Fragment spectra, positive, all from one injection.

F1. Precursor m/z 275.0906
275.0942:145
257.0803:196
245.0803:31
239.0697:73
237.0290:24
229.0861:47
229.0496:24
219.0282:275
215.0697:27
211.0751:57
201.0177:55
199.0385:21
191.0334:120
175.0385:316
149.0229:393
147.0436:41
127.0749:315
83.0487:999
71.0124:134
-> C15H15O5+; most likely C15H14O5 as [M+H]+. No structure assigned. Confidence 0.87. Retention time: 5.0 min.
Annotated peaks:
- 71.0124 C3H3O2+
- 83.0487 C5H7O+
- 127.0749 C7H11O2+
- 147.0436 C9H7O2+
- 149.0229 C8H5O3+
- 175.0385 C10H7O3+
- 191.0334 C10H7O4+ (C5H8O lost)
- 211.0751 C14H11O2+ (CH2O2 + H2O lost)
- 219.0282 C11H7O5+ (C4H8 lost)
- 239.0697 C15H11O3+ (2 H2O lost)
- 257.0803 C15H13O4+ (H2O lost)

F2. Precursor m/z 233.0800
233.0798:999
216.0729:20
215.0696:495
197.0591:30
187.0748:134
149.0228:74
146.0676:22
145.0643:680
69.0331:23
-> Composition C13H13O4+; not identified further. Confidence 1.00. Retention time: 5.0 min.
Annotated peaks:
- 145.0643 C10H9O+ (C3H4O3 lost)
- 149.0228 C8H5O3+ (C5H8O lost)
- 187.0748 C12H11O2+ (CH2O2 lost)
- 197.0591 C13H9O2+ (2 H2O lost)
- 215.0696 C13H11O3+ (H2O lost)
- 233.0798 precursor

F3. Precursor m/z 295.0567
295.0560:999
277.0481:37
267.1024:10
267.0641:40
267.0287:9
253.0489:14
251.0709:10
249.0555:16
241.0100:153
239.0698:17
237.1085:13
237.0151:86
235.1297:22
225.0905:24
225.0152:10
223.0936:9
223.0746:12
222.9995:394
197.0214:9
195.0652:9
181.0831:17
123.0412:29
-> Composition C15H12NaO5+; not identified further. Another ion of the same compound would help confirm this. Confidence 0.94. Retention time: 5.0 min.
Annotated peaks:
- 241.0100 C11H6NaO5+ (C4H6 lost)
- 295.0560 precursor

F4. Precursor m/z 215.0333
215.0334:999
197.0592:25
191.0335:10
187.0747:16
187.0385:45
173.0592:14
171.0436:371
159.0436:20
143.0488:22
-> Composition C12H7O4+; not identified further. Confidence 0.99. Retention time: 5.1 min.
Annotated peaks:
- 143.0488 C10H7O+ (C2O3 lost)
- 159.0436 C10H7O2+ (C2O2 lost)
- 171.0436 C11H7O2+ (CO2 lost)
- 187.0385 C11H7O3+ (CO lost)
- 215.0334 precursor

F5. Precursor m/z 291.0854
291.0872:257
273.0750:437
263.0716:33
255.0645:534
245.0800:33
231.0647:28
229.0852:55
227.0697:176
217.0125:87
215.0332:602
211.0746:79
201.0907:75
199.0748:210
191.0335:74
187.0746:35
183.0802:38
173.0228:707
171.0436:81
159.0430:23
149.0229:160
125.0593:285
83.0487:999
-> C15H15O6+; most likely C15H14O6 as [M+H]+. No structure assigned. Confidence 0.95. Retention time: 5.1 min.
Annotated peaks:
- 83.0487 C5H7O+
- 125.0593 C7H9O2+
- 149.0229 C8H5O3+
- 171.0436 C11H7O2+
- 191.0335 C10H7O4+
- 199.0748 C13H11O2+ (C2H4O4 lost)
- 201.0907 C13H13O2+ (C2H2O4 lost)
- 211.0746 C14H11O2+ (CH4O4 lost)
- 215.0332 C12H7O4+ (C3H8O2 lost)
- 227.0697 C14H11O3+ (CH2O2 + H2O lost)
- 229.0852 C14H13O3+ (CH2O3 lost)
- 255.0645 C15H11O4+ (2 H2O lost)
- 273.0750 C15H13O5+ (H2O lost)
- 291.0872 precursor

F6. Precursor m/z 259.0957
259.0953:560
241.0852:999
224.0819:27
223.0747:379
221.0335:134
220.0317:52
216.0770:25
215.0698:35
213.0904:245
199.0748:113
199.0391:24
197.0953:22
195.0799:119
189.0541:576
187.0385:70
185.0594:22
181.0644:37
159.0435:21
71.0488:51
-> C15H15O4+; most likely C15H14O4 as [M+H]+. No structure assigned. Confidence 0.96. Retention time: 5.1 min.
Annotated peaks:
- 71.0488 C4H7O+
- 187.0385 C11H7O3+ (C4H8O lost)
- 189.0541 C11H9O3+ (C4H6O lost)
- 195.0799 C14H11O+ (CH2O2 + H2O lost)
- 199.0748 C13H11O2+ (C2H4O2 lost)
- 213.0904 C14H13O2+ (CH2O2 lost)
- 223.0747 C15H11O2+ (2 H2O lost)
- 241.0852 C15H13O3+ (H2O lost)
- 259.0953 precursor

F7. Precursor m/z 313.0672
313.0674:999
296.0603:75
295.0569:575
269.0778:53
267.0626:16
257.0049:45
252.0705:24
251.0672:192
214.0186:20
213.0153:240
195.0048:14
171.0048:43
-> C15H14NaO6+; most likely C15H14O6 as [M+Na]+. No structure assigned. Confidence 0.97. Retention time: 5.1 min.
Annotated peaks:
- 213.0153 C10H6NaO4+
- 251.0672 C14H12NaO3+ (CH2O3 lost)
- 257.0049 C11H6NaO6+ (C4H8 lost)
- 269.0778 C14H14NaO4+ (CO2 lost)
- 295.0569 C15H12NaO5+ (H2O lost)
- 313.0674 precursor

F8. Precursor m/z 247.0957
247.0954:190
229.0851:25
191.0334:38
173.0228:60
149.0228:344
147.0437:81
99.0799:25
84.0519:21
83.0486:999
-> Composition C14H15O4+; not identified further. Confidence 1.00. Retention time: 5.1 min.
Annotated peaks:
- 83.0486 C5H7O+
- 147.0437 C9H7O2+
- 149.0228 C8H5O3+ (C6H10O lost)
- 247.0954 precursor

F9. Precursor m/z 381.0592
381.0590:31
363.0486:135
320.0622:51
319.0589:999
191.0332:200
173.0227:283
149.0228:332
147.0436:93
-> Composition C20H13O8+; not identified further. Confidence 0.97. Retention time: 5.2 min.
Annotated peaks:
- 147.0436 C9H7O2+
- 149.0228 C8H5O3+
- 191.0332 C10H7O4+
- 319.0589 C19H11O5+ (CH2O3 lost)
- 363.0486 C20H11O7+ (H2O lost)
- 381.0590 precursor

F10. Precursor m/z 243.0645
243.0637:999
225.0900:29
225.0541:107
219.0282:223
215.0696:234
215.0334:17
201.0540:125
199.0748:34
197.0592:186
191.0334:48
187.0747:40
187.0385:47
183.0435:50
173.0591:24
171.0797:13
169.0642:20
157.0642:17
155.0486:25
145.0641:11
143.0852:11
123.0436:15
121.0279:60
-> Composition C14H11O4+; not identified further. Confidence 1.00. Retention time: 5.2 min.
Annotated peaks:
- 121.0279 C7H5O2+
- 123.0436 C7H7O2+
- 143.0852 C11H11+ (C3O4 lost)
- 145.0641 C10H9O+ (C4H2O3 lost)
- 155.0486 C11H7O+ (C3H4O3 lost)
- 157.0642 C11H9O+ (C3H2O3 lost)
- 169.0642 C12H9O+ (C2H2O3 lost)
- 171.0797 C12H11O+ (C2O3 lost)
- 173.0591 C11H9O2+ (C3H2O2 lost)
- 183.0435 C12H7O2+ (C2H4O2 lost)
- 187.0385 C11H7O3+ (C3H4O lost)
- 187.0747 C12H11O2+ (C2O2 lost)
- 191.0334 C10H7O4+ (C4H4 lost)
- 197.0592 C13H9O2+ (CH2O2 lost)
- 199.0748 C13H11O2+ (CO2 lost)
- 201.0540 C12H9O3+ (C2H2O lost)
- 215.0334 C12H7O4+ (C2H4 lost)
- 215.0696 C13H11O3+ (CO lost)
- 225.0541 C14H9O3+ (H2O lost)
- 243.0637 precursor

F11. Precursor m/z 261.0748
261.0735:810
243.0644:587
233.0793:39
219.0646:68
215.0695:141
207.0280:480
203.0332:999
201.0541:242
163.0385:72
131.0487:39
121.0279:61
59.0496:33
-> Composition C14H13O5+; not identified further. Confidence 1.00. Retention time: 5.2 min.
Annotated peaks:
- 121.0279 C7H5O2+
- 163.0385 C9H7O3+ (C5H6O2 lost)
- 201.0541 C12H9O3+ (C2H4O2 lost)
- 203.0332 C11H7O4+ (C3H6O lost)
- 207.0280 C10H7O5+ (C4H6 lost)
- 215.0695 C13H11O3+ (CH2O2 lost)
- 219.0646 C12H11O4+ (C2H2O lost)
- 243.0644 C14H11O4+ (H2O lost)
- 261.0735 precursor

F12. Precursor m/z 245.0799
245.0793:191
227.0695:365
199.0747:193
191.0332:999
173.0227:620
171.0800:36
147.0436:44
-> Composition C14H13O4+; not identified further. Confidence 1.00. Retention time: 5.3 min.
Annotated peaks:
- 147.0436 C9H7O2+ (C5H6O2 lost)
- 191.0332 C10H7O4+ (C4H6 lost)
- 199.0747 C13H11O2+ (CH2O2 lost)
- 227.0695 C14H11O3+ (H2O lost)
- 245.0793 precursor

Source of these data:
Source given for the study: environmental samples
MS platform: LTQ Orbitrap Elite
Preparation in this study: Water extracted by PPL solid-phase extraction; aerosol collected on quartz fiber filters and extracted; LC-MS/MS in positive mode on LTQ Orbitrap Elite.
Sample metadata: material: aerosol; setting: coastal air; method: LC-MS/MS positive mode, LTQ Orbitrap Elite; latitude and longitude as deposited: 32.87 N, 117.25 W
Study: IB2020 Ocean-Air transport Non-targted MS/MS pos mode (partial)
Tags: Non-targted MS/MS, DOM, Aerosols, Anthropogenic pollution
